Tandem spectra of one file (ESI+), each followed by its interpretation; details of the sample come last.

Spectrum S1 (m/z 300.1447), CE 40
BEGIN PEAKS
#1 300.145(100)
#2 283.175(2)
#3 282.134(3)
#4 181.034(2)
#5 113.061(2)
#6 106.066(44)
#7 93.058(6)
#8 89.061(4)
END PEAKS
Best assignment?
Ion C14H22NO6+; neutral C14H21NO6, RDBE 5; structure open. Observed at 0.1 min.
Peak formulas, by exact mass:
89.061 C4H9O2+
93.058 C6H7N+•
106.066 C7H8N+
113.061 C6H9O2+
300.145 C14H22NO6+ (precursor)

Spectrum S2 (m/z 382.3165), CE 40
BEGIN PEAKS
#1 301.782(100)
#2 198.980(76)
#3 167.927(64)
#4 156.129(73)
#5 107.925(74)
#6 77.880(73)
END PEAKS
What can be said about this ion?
No annotation. Observed at 0.0 min.

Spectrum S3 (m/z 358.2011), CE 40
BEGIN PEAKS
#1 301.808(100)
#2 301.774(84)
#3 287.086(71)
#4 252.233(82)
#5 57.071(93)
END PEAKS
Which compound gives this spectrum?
No confident match or formula. Observed at 0.0 min.

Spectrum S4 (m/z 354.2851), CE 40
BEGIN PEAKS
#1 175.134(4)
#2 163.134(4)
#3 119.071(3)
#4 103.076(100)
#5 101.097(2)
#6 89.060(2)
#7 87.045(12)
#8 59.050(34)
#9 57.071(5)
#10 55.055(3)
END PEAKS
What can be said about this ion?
C17H40NO6+; most likely C17H36O6 as [M+NH4]+. No structure assigned. Observed at 0.1 min.
Structure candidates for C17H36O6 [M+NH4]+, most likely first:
38% CCCCOCCOCCOCOCCOCCOCCCC
62% something else
Peak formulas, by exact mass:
57.071 C4H9+
59.050 C3H7O+
87.045 C4H7O2+
103.076 C5H11O2+

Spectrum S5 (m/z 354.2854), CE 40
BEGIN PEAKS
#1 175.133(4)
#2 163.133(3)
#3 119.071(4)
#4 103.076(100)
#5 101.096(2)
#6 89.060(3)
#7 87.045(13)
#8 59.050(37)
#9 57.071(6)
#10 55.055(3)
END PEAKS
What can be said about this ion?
C17H40NO6+; most likely C17H36O6 as [M+NH4]+. No structure assigned. Observed at 0.0 min.
Structure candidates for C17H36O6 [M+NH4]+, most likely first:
38% CCCCOCCOCCOCOCCOCCOCCCC
62% something else
Peak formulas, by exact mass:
57.071 C4H9+
59.050 C3H7O+
87.045 C4H7O2+
103.076 C5H11O2+
119.071 C5H11O3+

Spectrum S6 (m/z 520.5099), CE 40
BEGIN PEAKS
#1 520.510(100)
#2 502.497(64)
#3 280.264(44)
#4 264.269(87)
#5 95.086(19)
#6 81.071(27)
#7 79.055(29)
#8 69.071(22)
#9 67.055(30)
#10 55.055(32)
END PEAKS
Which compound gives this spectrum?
Fragments are those of a ceramide. Mass fits Cer 18:1;O2/16:0, C34H67NO3, as [M+H-H2O]+. Observed at 0.0 min.
Peak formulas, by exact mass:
55.055 C4H7+
67.055 C5H7+
69.071 C5H9+
79.055 C6H7+
81.071 C6H9+
95.086 C7H11+
520.510 C34H66NO2+ (precursor)

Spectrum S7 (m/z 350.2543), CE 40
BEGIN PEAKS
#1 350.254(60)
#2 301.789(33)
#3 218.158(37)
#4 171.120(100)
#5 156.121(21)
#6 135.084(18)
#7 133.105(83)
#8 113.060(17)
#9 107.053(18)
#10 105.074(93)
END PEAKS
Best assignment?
Not annotated. Observed at 0.0 min.

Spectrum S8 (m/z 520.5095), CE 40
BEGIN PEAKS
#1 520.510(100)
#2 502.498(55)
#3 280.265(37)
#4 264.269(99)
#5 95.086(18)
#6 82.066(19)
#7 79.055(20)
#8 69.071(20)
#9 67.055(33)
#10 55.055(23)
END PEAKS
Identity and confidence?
Head-group and chain ions give ceramide: Cer 18:1;O2/16:0, C34H67NO3, [M+H-H2O]+. Double-bond positions are not determined. Observed at 0.1 min.
Peak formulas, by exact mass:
55.055 C4H7+
67.055 C5H7+
69.071 C5H9+
79.055 C6H7+
82.066 C5H8N+
95.086 C7H11+
280.265 C18H34NO+
520.510 C34H66NO2+ (precursor)

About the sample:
Sample origin: Homo sapiens; Rickettsia parkeri
Instrument: Thermo Q Exactive HF hybrid Orbitrap
Strain: A549
Time: 4 days
Material: A549 cells
Treatment: Rickettsia parkeri infection
Title: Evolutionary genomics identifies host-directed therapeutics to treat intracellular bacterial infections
